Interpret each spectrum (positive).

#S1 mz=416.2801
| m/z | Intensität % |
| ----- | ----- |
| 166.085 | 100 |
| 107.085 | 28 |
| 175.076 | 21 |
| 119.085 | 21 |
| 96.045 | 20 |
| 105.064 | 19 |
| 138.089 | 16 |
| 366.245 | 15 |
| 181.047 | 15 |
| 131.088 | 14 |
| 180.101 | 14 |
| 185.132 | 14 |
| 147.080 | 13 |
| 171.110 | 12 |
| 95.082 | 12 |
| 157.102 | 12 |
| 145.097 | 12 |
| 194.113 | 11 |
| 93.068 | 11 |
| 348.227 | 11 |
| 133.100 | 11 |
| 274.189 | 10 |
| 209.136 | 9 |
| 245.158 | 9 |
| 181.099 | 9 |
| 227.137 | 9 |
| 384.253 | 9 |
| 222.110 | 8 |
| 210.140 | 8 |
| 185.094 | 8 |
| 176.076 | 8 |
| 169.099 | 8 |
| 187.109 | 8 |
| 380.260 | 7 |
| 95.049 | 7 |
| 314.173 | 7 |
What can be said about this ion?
Ion formula C25H38NO4+; adduct and structure open. RT = 3.9 min

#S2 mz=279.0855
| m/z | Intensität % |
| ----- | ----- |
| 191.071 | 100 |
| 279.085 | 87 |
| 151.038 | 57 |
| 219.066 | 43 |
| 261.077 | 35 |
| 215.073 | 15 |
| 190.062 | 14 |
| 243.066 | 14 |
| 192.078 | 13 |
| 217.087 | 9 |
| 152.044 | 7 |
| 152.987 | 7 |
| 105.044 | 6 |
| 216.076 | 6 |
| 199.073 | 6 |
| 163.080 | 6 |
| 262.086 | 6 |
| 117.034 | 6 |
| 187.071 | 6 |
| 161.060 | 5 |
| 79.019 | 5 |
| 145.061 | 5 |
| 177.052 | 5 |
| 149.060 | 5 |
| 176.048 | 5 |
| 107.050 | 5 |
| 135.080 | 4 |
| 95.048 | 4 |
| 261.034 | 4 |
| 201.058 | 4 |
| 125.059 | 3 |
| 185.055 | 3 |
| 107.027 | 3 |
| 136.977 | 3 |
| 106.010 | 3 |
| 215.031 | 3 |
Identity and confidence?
Ion formula C14H15O6+; adduct and structure open. RT = 2.3 min

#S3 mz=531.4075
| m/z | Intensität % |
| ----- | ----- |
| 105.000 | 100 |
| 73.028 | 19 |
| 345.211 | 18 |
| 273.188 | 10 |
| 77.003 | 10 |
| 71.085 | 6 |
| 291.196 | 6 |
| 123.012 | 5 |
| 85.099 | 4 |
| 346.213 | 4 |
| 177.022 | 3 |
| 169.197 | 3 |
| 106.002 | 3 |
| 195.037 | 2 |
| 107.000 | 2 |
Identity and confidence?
Ion C30H59O5S+, likely [M+H]+ of C30H58O5S; structure open. RT = 5.9 min.
Structure candidates for C30H58O5S [M+H]+, most likely first: Didodecyl 3,3'-sulphinylbispropionate, CCCCCCCCCCCCOC(=O)CC[S+]([O-])CCC(=O)OCCCCCCCCCCCC 44%; CCCCCCCCCCCCOC(=O)CCSCCC(=O)OCCCCCCC(O)CCCCC 4%; CCCCCCCCCCCCOC(=O)CCSCC(O)C(=O)OCCCCCCCCCCCC 3%; CCCCCCCCCCCCOC(=O)CCSCCC(=O)OCCCCCCCCCCCCO (in silico) 3%; other 46%

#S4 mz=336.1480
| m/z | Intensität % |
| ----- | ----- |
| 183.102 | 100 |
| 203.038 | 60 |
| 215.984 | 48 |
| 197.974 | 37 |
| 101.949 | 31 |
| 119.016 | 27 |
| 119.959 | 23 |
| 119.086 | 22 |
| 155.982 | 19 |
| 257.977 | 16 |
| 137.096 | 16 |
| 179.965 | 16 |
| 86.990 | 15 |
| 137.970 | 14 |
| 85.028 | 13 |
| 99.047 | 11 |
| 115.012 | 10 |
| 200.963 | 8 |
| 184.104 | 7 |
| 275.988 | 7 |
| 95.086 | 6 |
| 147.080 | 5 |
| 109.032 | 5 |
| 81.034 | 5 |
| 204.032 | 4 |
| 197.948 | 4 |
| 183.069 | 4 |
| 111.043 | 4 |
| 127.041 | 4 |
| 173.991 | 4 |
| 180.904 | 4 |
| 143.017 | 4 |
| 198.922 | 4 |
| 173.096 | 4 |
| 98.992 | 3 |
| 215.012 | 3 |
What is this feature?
Ion formula C14H26NO6S+; adduct and structure open. RT = 2.6 min

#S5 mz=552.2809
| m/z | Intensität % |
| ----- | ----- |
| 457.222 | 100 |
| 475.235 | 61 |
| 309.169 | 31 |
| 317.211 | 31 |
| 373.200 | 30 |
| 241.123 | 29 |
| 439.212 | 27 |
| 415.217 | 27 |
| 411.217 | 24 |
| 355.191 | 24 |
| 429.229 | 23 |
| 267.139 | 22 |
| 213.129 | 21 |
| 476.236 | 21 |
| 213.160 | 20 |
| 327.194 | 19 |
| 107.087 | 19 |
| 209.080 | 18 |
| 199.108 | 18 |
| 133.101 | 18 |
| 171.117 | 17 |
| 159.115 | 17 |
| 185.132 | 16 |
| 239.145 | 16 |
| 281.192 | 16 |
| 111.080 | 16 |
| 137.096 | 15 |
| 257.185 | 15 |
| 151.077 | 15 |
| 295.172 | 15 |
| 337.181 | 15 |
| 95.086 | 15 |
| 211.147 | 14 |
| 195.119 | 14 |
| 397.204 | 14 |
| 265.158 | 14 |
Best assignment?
Ion formula C28H42NO10+; adduct and structure open. RT = 3.1 min

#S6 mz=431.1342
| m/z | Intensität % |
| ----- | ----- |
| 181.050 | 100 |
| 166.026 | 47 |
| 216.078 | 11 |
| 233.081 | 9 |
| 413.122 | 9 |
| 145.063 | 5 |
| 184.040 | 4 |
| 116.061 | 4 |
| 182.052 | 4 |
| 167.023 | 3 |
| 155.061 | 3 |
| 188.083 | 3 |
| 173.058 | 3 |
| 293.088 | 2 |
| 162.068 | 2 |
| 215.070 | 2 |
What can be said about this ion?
Ion C22H23O9+, likely [M+H]+ of C22H22O9; structure open. RT = 2.5 min.
Structure candidates for C22H22O9 [M+H]+, most likely first: COc1c(O)c(O)cc(C)c1C(=O)OC1CC2=C(COC(C=CC=O)=C2)C(=O)C1(C)O (in silico) 7%; COc1c(O)c(O)cc(C)c1C(=O)OC1C2=COC(C=CCO)=CC2=CC(=O)C1(C)O (in silico) 4%; other 89%

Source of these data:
Instrument: Maxis II HD Bruker q-TOF
Preparation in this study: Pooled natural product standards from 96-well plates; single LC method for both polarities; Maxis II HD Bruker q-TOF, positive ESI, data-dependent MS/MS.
Sample: run type: standard
Title: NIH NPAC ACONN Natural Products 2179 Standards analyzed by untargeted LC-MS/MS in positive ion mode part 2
